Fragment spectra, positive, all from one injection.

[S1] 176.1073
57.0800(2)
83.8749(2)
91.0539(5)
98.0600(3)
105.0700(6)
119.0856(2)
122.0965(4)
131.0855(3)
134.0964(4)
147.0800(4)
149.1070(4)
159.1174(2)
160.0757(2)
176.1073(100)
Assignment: The ion is C11H14NO+. Estimated probability 1.00. Elutes at 200 s.
Peak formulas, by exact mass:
- 91.0539 = C7H7+ (loss of C4H7NO)
- 98.0600 = C5H8NO+ (loss of C6H6)
- 105.0700 = C8H9+ (loss of C3H5NO)
- 119.0856 = C9H11+ (loss of C2H3NO)
- 122.0965 = C8H12N+ (loss of C3H2O)
- 131.0855 = C10H11+ (loss of CH3NO)
- 134.0964 = C9H12N+ (loss of C2H2O)
- 147.0800 = C10H11O+ (loss of CH3N)
- 160.0757 = C10H10NO+ (loss of CH4)
- 176.1073 = precursor

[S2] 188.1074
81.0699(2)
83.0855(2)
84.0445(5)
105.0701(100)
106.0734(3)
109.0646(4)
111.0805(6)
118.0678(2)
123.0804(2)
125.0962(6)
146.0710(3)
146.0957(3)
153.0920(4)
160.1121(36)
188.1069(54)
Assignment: The ion is C12H14NO+. Estimated probability 0.97. Elutes at 201 s.
Peak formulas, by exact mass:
- 84.0445 = C4H6NO+ (loss of C8H8)
- 105.0701 = C8H9+ (loss of C4H5NO)
- 109.0646 = C7H9O+ (loss of C5H5N)
- 111.0805 = C7H11O+ (loss of C5H3N)
- 160.1121 = C11H14N+ (loss of CO)
- 188.1069 = precursor

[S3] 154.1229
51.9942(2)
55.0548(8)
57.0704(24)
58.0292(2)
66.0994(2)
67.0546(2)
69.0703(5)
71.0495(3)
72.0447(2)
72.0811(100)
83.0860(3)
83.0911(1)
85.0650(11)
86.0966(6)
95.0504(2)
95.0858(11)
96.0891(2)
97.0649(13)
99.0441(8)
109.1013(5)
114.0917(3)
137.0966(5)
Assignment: The ion is C9H16NO+. Estimated probability 0.99. Elutes at 192 s.
Peak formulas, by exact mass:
- 55.0548 = C4H7+ (loss of C5H9NO)
- 57.0704 = C4H9+ (loss of C5H7NO)
- 69.0703 = C5H9+ (loss of C4H7NO)
- 72.0811 = C4H10N+ (loss of C5H6O)
- 85.0650 = C5H9O+ (loss of C4H7N)
- 86.0966 = C5H12N+ (loss of C4H4O)
- 95.0858 = C7H11+ (loss of C2H5NO)
- 97.0649 = C6H9O+ (loss of C3H7N)
- 109.1013 = C8H13+ (loss of CH3NO)
- 137.0966 = C9H13O+ (loss of NH3)

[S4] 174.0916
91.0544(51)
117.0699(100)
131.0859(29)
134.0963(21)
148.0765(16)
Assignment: The ion is C11H12NO+. Estimated probability 1.00. Elutes at 202 s.
Peak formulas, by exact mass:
- 91.0544 = C7H7+ (loss of C4H5NO)
- 117.0699 = C9H9+ (loss of C2H3NO)
- 131.0859 = C10H11+ (loss of HNCO)
- 148.0765 = C9H10NO+ (loss of C2H2)

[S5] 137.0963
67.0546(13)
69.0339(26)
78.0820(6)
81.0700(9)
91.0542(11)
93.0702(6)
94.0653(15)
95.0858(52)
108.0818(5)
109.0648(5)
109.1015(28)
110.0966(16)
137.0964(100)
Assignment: The ion is C9H13O+. Estimated probability 1.00. Elutes at 196 s.
Peak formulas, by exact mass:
- 67.0546 = C5H7+ (loss of C4H6O)
- 69.0339 = C4H5O+ (loss of C5H8)
- 81.0700 = C6H9+ (loss of C3H4O)
- 91.0542 = C7H7+ (loss of C2H6O)
- 93.0702 = C7H9+ (loss of C2H4O)
- 95.0858 = C7H11+ (loss of C2H2O)
- 109.0648 = C7H9O+ (loss of C2H4)
- 109.1015 = C8H13+ (loss of CO)
- 137.0964 = precursor
Chance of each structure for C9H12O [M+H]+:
- 4-Ethyl-2-methylphenol, CCc1ccc(O)c(C)c1: 5%
- 2-Ethyl-6-methylphenol, CCc1cccc(C)c1O: 4%
- Cc1ccc(C(C)O)cc1: 4%
- 2-Ethyl-4-methylphenol, CCc1cc(C)ccc1O: 3%
- none of these: 84%

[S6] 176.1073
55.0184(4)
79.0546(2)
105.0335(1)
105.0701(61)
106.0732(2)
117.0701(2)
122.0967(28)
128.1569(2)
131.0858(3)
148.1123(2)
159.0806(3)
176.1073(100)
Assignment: The ion is C11H14NO+. Estimated probability 1.00. Elutes at 197 s.
Peak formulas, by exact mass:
- 55.0184 = C3H3O+ (loss of C8H11N)
- 105.0701 = C8H9+ (loss of C3H5NO)
- 122.0967 = C8H12N+ (loss of C3H2O)
- 131.0858 = C10H11+ (loss of CH3NO)
- 159.0806 = C11H11O+ (loss of NH3)
- 176.1073 = precursor

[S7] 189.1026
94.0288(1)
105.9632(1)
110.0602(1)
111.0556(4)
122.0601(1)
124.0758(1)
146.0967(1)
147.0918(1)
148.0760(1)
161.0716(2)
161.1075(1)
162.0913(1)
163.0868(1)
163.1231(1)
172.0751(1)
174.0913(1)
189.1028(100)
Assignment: The ion is C11H13N2O+. Estimated probability 0.96. Elutes at 190 s.
Peak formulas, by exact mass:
- 94.0288 = C5H4NO+ (loss of C6H9N)
- 110.0602 = C6H8NO+ (loss of C5H5N)
- 111.0556 = C5H7N2O+ (loss of C6H6)
- 122.0601 = C7H8NO+ (loss of C4H5N)
- 124.0758 = C7H10NO+ (loss of C4H3N)
- 146.0967 = C10H12N+ (loss of HNCO)
- 147.0918 = C9H11N2+ (loss of C2H2O)
- 148.0760 = C9H10NO+ (loss of C2H3N)
- 161.0716 = C9H9N2O+ (loss of C2H4)
- 161.1075 = C10H13N2+ (loss of CO)
- 162.0913 = C10H12NO+ (loss of HCN)
- 163.0868 = C9H11N2O+ (loss of C2H2)
- 172.0751 = C11H10NO+ (loss of NH3)
- 189.1028 = precursor

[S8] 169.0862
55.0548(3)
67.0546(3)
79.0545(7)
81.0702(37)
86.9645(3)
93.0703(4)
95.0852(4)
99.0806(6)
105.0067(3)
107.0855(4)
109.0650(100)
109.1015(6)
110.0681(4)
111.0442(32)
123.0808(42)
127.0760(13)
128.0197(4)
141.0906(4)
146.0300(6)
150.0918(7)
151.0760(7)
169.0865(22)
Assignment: The ion is C9H13O3+. Estimated probability 1.00. Elutes at 198 s.
Peak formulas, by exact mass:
- 79.0545 = C6H7+ (loss of C3H6O3)
- 81.0702 = C6H9+ (loss of C3H4O3)
- 99.0806 = C6H11O+ (loss of C3H2O2)
- 109.0650 = C7H9O+ (loss of C2H4O2)
- 111.0442 = C6H7O2+ (loss of C3H6O)
- 123.0808 = C8H11O+ (loss of CH2O2)
- 127.0760 = C7H11O2+ (loss of C2H2O)
- 141.0906 = C8H13O2+ (loss of CO)
- 151.0760 = C9H11O2+ (loss of H2O)
- 169.0865 = precursor

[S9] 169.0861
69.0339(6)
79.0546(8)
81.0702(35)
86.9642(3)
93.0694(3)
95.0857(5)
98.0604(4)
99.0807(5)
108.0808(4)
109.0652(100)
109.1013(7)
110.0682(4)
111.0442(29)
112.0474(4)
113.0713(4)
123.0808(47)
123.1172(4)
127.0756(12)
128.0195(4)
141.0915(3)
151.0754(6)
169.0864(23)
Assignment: The ion is C9H13O3+. Estimated probability 1.00. Elutes at 193 s.
Peak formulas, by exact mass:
- 69.0339 = C4H5O+ (loss of C5H8O2)
- 79.0546 = C6H7+ (loss of C3H6O3)
- 81.0702 = C6H9+ (loss of C3H4O3)
- 95.0857 = C7H11+ (loss of C2H2O3)
- 99.0807 = C6H11O+ (loss of C3H2O2)
- 109.0652 = C7H9O+ (loss of C2H4O2)
- 111.0442 = C6H7O2+ (loss of C3H6O)
- 123.0808 = C8H11O+ (loss of CH2O2)
- 127.0756 = C7H11O2+ (loss of C2H2O)
- 151.0754 = C9H11O2+ (loss of H2O)
- 169.0864 = precursor

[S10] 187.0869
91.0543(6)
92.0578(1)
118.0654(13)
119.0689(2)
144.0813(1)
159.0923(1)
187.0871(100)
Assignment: The ion is C11H11N2O+. Estimated probability 1.00. Elutes at 195 s.
Peak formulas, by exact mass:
- 91.0543 = C7H7+ (loss of C4H4N2O)
- 118.0654 = C8H8N+ (loss of C3H3NO)
- 144.0813 = C10H10N+ (loss of HNCO)
- 159.0923 = C10H11N2+ (loss of CO)
- 187.0871 = precursor

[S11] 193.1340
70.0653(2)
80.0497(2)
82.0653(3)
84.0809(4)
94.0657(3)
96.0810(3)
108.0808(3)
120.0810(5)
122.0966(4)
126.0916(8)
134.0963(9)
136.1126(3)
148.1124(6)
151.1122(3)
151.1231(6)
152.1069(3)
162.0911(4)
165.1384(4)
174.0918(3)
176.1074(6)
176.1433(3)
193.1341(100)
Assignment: Tentative composition C11H17N2O+. Estimated probability 0.88. Elutes at 194 s.
Peak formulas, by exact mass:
- 70.0653 = C4H8N+ (loss of C7H9NO)
- 80.0497 = C5H6N+ (loss of C6H11NO)
- 82.0653 = C5H8N+ (loss of C6H9NO)
- 84.0809 = C5H10N+ (loss of C6H7NO)
- 94.0657 = C6H8N+ (loss of C5H9NO)
- 96.0810 = C6H10N+ (loss of C5H7NO)
- 108.0808 = C7H10N+ (loss of C4H7NO)
- 120.0810 = C8H10N+ (loss of C3H7NO)
- 122.0966 = C8H12N+ (loss of C3H5NO)
- 126.0916 = C7H12NO+ (loss of C4H5N)
- 134.0963 = C9H12N+ (loss of C2H5NO)
- 136.1126 = C9H14N+ (loss of C2H3NO)
- 148.1124 = C10H14N+ (loss of CH3NO)
- 151.1122 = C10H15O+ (loss of CH2N2)
- 151.1231 = C9H15N2+ (loss of C2H2O)
- 152.1069 = C9H14NO+ (loss of C2H3N)
- 162.0911 = C10H12NO+ (loss of CH5N)
- 165.1384 = C10H17N2+ (loss of CO)
- 176.1074 = C11H14NO+ (loss of NH3)
- 193.1341 = precursor

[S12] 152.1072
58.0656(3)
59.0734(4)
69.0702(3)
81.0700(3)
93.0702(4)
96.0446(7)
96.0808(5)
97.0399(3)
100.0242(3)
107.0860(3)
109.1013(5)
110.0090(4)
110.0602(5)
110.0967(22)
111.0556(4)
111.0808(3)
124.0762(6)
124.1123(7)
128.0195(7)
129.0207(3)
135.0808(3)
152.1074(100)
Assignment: The ion is C9H14NO+. Estimated probability 0.99. Elutes at 194 s.
Peak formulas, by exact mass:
- 58.0656 = C3H8N+ (loss of C6H6O)
- 69.0702 = C5H9+ (loss of C4H5NO)
- 81.0700 = C6H9+ (loss of C3H5NO)
- 93.0702 = C7H9+ (loss of C2H5NO)
- 96.0446 = C5H6NO+ (loss of C4H8)
- 96.0808 = C6H10N+ (loss of C3H4O)
- 107.0860 = C8H11+ (loss of CH3NO)
- 109.1013 = C8H13+ (loss of HNCO)
- 110.0602 = C6H8NO+ (loss of C3H6)
- 110.0967 = C7H12N+ (loss of C2H2O)
- 111.0808 = C7H11O+ (loss of C2H3N)
- 124.0762 = C7H10NO+ (loss of C2H4)
- 124.1123 = C8H14N+ (loss of CO)
- 135.0808 = C9H11O+ (loss of NH3)
- 152.1074 = precursor

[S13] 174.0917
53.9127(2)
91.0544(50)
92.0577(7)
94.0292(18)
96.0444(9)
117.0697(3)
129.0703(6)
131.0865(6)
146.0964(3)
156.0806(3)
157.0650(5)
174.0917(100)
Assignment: The ion is C11H12NO+. Estimated probability 1.00. Elutes at 192 s.
Peak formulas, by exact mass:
- 91.0544 = C7H7+ (loss of C4H5NO)
- 94.0292 = C5H4NO+ (loss of C6H8)
- 96.0444 = C5H6NO+ (loss of C6H6)
- 117.0697 = C9H9+ (loss of C2H3NO)
- 129.0703 = C10H9+ (loss of CH3NO)
- 131.0865 = C10H11+ (loss of HNCO)
- 146.0964 = C10H12N+ (loss of CO)
- 156.0806 = C11H10N+ (loss of H2O)
- 157.0650 = C11H9O+ (loss of NH3)
- 174.0917 = precursor

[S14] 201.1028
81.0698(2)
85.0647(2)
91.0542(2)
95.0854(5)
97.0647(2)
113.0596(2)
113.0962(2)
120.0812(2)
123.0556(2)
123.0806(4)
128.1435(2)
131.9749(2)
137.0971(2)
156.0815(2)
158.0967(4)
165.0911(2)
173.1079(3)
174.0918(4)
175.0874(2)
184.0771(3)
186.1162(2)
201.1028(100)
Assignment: Formula C12H12N2O ([M+H]+), rings plus double bonds: 8. No structure assigned. Elutes at 194 s.
Peak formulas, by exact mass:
- 81.0698 = C6H9+ (loss of C6H4N2O)
- 85.0647 = C5H9O+ (loss of C7H4N2)
- 91.0542 = C7H7+ (loss of C5H6N2O)
- 97.0647 = C6H9O+ (loss of C6H4N2)
- 120.0812 = C8H10N+ (loss of C4H3NO)
- 123.0556 = C6H7N2O+ (loss of C6H6)
- 123.0806 = C8H11O+ (loss of C4H2N2)
- 156.0815 = C11H10N+ (loss of CH3NO)
- 158.0967 = C11H12N+ (loss of HNCO)
- 173.1079 = C11H13N2+ (loss of CO)
- 174.0918 = C11H12NO+ (loss of HCN)
- 175.0874 = C10H11N2O+ (loss of C2H2)
- 201.1028 = precursor

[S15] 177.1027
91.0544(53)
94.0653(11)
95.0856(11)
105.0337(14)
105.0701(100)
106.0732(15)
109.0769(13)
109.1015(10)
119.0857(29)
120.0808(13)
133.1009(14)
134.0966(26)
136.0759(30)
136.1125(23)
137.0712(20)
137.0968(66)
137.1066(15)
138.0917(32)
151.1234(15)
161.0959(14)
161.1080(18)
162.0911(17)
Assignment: The ion is C10H13N2O+. Estimated probability 0.95. Elutes at 195 s.
Peak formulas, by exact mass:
- 91.0544 = C7H7+ (loss of C3H6N2O)
- 94.0653 = C6H8N+ (loss of C4H5NO)
- 95.0856 = C7H11+ (loss of C3H2N2O)
- 105.0337 = C7H5O+ (loss of C3H8N2)
- 105.0701 = C8H9+ (loss of C2H4N2O)
- 109.0769 = C6H9N2+ (loss of C4H4O)
- 109.1015 = C8H13+ (loss of C2N2O)
- 119.0857 = C9H11+ (loss of CH2N2O)
- 120.0808 = C8H10N+ (loss of C2H3NO)
- 134.0966 = C9H12N+ (loss of HNCO)
- 136.0759 = C8H10NO+ (loss of C2H3N)
- 137.0712 = C7H9N2O+ (loss of C3H4)
- 137.0968 = C9H13O+ (loss of CN2)
- 138.0917 = C8H12NO+ (loss of C2HN)

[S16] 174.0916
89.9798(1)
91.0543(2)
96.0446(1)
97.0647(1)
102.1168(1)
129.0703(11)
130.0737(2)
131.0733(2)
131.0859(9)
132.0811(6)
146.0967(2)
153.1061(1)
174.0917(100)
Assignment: The ion is C11H12NO+. Estimated probability 1.00. Elutes at 200 s.
Peak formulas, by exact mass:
- 91.0543 = C7H7+ (loss of C4H5NO)
- 96.0446 = C5H6NO+ (loss of C6H6)
- 97.0647 = C6H9O+ (loss of C5H3N)
- 129.0703 = C10H9+ (loss of CH3NO)
- 131.0859 = C10H11+ (loss of HNCO)
- 132.0811 = C9H10N+ (loss of C2H2O)
- 146.0967 = C10H12N+ (loss of CO)
- 174.0917 = precursor

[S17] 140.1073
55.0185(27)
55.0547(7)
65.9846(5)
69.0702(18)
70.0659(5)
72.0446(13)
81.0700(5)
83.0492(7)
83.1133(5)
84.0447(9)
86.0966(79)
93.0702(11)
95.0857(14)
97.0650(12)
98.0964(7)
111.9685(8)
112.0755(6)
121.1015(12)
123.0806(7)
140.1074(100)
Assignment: The ion is C8H14NO+. Estimated probability 0.99. Elutes at 195 s.
Peak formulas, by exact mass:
- 55.0185 = C3H3O+ (loss of C5H11N)
- 55.0547 = C4H7+ (loss of C4H7NO)
- 69.0702 = C5H9+ (loss of C3H5NO)
- 70.0659 = C4H8N+ (loss of C4H6O)
- 72.0446 = C3H6NO+ (loss of C5H8)
- 81.0700 = C6H9+ (loss of C2H5NO)
- 83.0492 = C5H7O+ (loss of C3H7N)
- 84.0447 = C4H6NO+ (loss of C4H8)
- 86.0966 = C5H12N+ (loss of C3H2O)
- 93.0702 = C7H9+ (loss of CH5NO)
- 95.0857 = C7H11+ (loss of CH3NO)
- 97.0650 = C6H9O+ (loss of C2H5N)
- 98.0964 = C6H12N+ (loss of C2H2O)
- 112.0755 = C6H10NO+ (loss of C2H4)
- 123.0806 = C8H11O+ (loss of NH3)
- 140.1074 = precursor

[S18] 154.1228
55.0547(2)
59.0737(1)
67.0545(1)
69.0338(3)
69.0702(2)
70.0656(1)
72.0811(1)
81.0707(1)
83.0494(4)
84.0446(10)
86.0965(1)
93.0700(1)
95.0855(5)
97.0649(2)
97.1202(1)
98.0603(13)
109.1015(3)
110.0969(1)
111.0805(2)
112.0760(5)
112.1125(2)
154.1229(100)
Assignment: The ion is C9H16NO+. Estimated probability 1.00. Elutes at 190 s.
Peak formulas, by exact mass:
- 55.0547 = C4H7+ (loss of C5H9NO)
- 67.0545 = C5H7+ (loss of C4H9NO)
- 69.0338 = C4H5O+ (loss of C5H11N)
- 69.0702 = C5H9+ (loss of C4H7NO)
- 70.0656 = C4H8N+ (loss of C5H8O)
- 72.0811 = C4H10N+ (loss of C5H6O)
- 81.0707 = C6H9+ (loss of C3H7NO)
- 83.0494 = C5H7O+ (loss of C4H9N)
- 84.0446 = C4H6NO+ (loss of C5H10)
- 86.0965 = C5H12N+ (loss of C4H4O)
- 93.0700 = C7H9+ (loss of C2H7NO)
- 95.0855 = C7H11+ (loss of C2H5NO)
- 97.0649 = C6H9O+ (loss of C3H7N)
- 98.0603 = C5H8NO+ (loss of C4H8)
- 109.1015 = C8H13+ (loss of CH3NO)
- 110.0969 = C7H12N+ (loss of C2H4O)
- 111.0805 = C7H11O+ (loss of C2H5N)
- 112.0760 = C6H10NO+ (loss of C3H6)
- 112.1125 = C7H14N+ (loss of C2H2O)
- 154.1229 = precursor

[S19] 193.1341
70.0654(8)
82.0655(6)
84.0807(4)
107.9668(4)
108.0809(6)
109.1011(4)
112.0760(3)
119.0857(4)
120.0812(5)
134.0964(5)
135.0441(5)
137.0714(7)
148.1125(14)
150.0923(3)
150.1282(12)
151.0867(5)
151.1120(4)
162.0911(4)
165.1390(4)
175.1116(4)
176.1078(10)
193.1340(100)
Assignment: Tentative composition C11H17N2O+. Estimated probability 0.88. Elutes at 201 s.
Peak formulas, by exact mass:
- 70.0654 = C4H8N+ (loss of C7H9NO)
- 82.0655 = C5H8N+ (loss of C6H9NO)
- 84.0807 = C5H10N+ (loss of C6H7NO)
- 108.0809 = C7H10N+ (loss of C4H7NO)
- 109.1011 = C8H13+ (loss of C3H4N2O)
- 112.0760 = C6H10NO+ (loss of C5H7N)
- 119.0857 = C9H11+ (loss of C2H6N2O)
- 120.0812 = C8H10N+ (loss of C3H7NO)
- 134.0964 = C9H12N+ (loss of C2H5NO)
- 137.0714 = C7H9N2O+ (loss of C4H8)
- 148.1125 = C10H14N+ (loss of CH3NO)
- 150.0923 = C9H12NO+ (loss of C2H5N)
- 150.1282 = C10H16N+ (loss of HNCO)
- 151.0867 = C8H11N2O+ (loss of C3H6)
- 151.1120 = C10H15O+ (loss of CH2N2)
- 162.0911 = C10H12NO+ (loss of CH5N)
- 165.1390 = C10H17N2+ (loss of CO)
- 176.1078 = C11H14NO+ (loss of NH3)
- 193.1340 = precursor

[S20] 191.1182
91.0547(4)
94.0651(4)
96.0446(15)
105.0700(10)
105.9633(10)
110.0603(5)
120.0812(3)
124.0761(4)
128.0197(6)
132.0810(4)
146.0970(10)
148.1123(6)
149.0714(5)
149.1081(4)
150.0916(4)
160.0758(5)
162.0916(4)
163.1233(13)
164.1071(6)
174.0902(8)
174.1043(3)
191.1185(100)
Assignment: The ion is C11H15N2O+. Estimated probability 0.98. Elutes at 198 s.
Peak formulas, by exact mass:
- 91.0547 = C7H7+ (loss of C4H8N2O)
- 94.0651 = C6H8N+ (loss of C5H7NO)
- 96.0446 = C5H6NO+ (loss of C6H9N)
- 105.0700 = C8H9+ (loss of C3H6N2O)
- 110.0603 = C6H8NO+ (loss of C5H7N)
- 120.0812 = C8H10N+ (loss of C3H5NO)
- 124.0761 = C7H10NO+ (loss of C4H5N)
- 132.0810 = C9H10N+ (loss of C2H5NO)
- 146.0970 = C10H12N+ (loss of CH3NO)
- 148.1123 = C10H14N+ (loss of HNCO)
- 149.0714 = C8H9N2O+ (loss of C3H6)
- 149.1081 = C9H13N2+ (loss of C2H2O)
- 150.0916 = C9H12NO+ (loss of C2H3N)
- 160.0758 = C10H10NO+ (loss of CH5N)
- 162.0916 = C10H12NO+ (loss of CH3N)
- 163.1233 = C10H15N2+ (loss of CO)
- 164.1071 = C10H14NO+ (loss of HCN)
- 191.1185 = precursor

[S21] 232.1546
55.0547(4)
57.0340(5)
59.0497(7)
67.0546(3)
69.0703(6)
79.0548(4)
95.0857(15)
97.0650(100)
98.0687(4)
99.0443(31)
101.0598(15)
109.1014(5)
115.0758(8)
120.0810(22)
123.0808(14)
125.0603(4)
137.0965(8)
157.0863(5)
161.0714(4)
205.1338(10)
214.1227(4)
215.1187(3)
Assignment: The ion is C11H22NO4+. Estimated probability 1.00. Elutes at 195 s.
Peak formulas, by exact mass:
- 57.0340 = C3H5O+ (loss of C8H17NO3)
- 59.0497 = C3H7O+ (loss of C8H15NO3)
- 69.0703 = C5H9+ (loss of C6H13NO4)
- 79.0548 = C6H7+ (loss of C5H15NO4)
- 95.0857 = C7H11+ (loss of C4H11NO4)
- 97.0650 = C6H9O+ (loss of C5H13NO3)
- 99.0443 = C5H7O2+ (loss of C6H15NO2)
- 101.0598 = C5H9O2+ (loss of C6H13NO2)
- 109.1014 = C8H13+ (loss of C3H9NO4)
- 115.0758 = C6H11O2+ (loss of C5H11NO2)
- 123.0808 = C8H11O+ (loss of C3H11NO3)
- 125.0603 = C7H9O2+ (loss of C4H13NO2)
- 137.0965 = C9H13O+ (loss of C2H9NO3)
- 157.0863 = C8H13O3+ (loss of C3H9NO)

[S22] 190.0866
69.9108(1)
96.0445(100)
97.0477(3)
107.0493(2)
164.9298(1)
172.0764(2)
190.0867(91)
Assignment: The ion is C11H12NO2+. Estimated probability 0.97. Elutes at 194 s.
Peak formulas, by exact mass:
- 96.0445 = C5H6NO+ (loss of C6H6O)
- 190.0867 = precursor

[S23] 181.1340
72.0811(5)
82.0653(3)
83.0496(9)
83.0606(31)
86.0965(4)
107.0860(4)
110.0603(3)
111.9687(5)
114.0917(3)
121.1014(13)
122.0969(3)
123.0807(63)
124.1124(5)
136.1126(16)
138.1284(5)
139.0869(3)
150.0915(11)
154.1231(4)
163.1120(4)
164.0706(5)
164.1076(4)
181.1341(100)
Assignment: The ion is C10H17N2O+. Estimated probability 0.98. Elutes at 191 s.
Peak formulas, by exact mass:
- 72.0811 = C4H10N+ (loss of C6H7NO)
- 82.0653 = C5H8N+ (loss of C5H9NO)
- 83.0496 = C5H7O+ (loss of C5H10N2)
- 83.0606 = C4H7N2+ (loss of C6H10O)
- 86.0965 = C5H12N+ (loss of C5H5NO)
- 107.0860 = C8H11+ (loss of C2H6N2O)
- 110.0603 = C6H8NO+ (loss of C4H9N)
- 114.0917 = C6H12NO+ (loss of C4H5N)
- 121.1014 = C9H13+ (loss of CH4N2O)
- 122.0969 = C8H12N+ (loss of C2H5NO)
- 123.0807 = C8H11O+ (loss of C2H6N2)
- 124.1124 = C8H14N+ (loss of C2H3NO)
- 136.1126 = C9H14N+ (loss of CH3NO)
- 138.1284 = C9H16N+ (loss of HNCO)
- 139.0869 = C7H11N2O+ (loss of C3H6)
- 150.0915 = C9H12NO+ (loss of CH5N)
- 154.1231 = C9H16NO+ (loss of HCN)
- 164.1076 = C10H14NO+ (loss of NH3)
- 181.1341 = precursor

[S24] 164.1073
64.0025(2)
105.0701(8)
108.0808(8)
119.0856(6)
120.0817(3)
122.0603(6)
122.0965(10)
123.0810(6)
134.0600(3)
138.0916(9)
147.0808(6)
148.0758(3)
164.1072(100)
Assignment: The ion is C10H14NO+. Estimated probability 1.00. Elutes at 193 s.
Peak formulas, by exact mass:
- 105.0701 = C8H9+ (loss of C2H5NO)
- 108.0808 = C7H10N+ (loss of C3H4O)
- 119.0856 = C9H11+ (loss of CH3NO)
- 120.0817 = C8H10N+ (loss of C2H4O)
- 122.0603 = C7H8NO+ (loss of C3H6)
- 122.0965 = C8H12N+ (loss of C2H2O)
- 123.0810 = C8H11O+ (loss of C2H3N)
- 134.0600 = C8H8NO+ (loss of C2H6)
- 138.0916 = C8H12NO+ (loss of C2H2)
- 147.0808 = C10H11O+ (loss of NH3)
- 148.0758 = C9H10NO+ (loss of CH4)
- 164.1072 = precursor

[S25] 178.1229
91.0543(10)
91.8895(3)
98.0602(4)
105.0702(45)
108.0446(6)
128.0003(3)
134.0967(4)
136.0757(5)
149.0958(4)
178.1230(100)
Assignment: The ion is C11H16NO+. Estimated probability 1.00. Elutes at 196 s.
Peak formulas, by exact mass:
- 91.0543 = C7H7+ (loss of C4H9NO)
- 98.0602 = C5H8NO+ (loss of C6H8)
- 105.0702 = C8H9+ (loss of C3H7NO)
- 108.0446 = C6H6NO+ (loss of C5H10)
- 134.0967 = C9H12N+ (loss of C2H4O)
- 136.0757 = C8H10NO+ (loss of C3H6)
- 149.0958 = C10H13O+ (loss of CH3N)
- 178.1230 = precursor

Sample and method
Organism: Homo sapiens
Acquired on: Q Exactive
Treatment: hydrogen peroxide bleaching
Material: tooth crown (enamel and dentin)
Method: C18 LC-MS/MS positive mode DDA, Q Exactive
Study: phase 3 300 human teeth samples
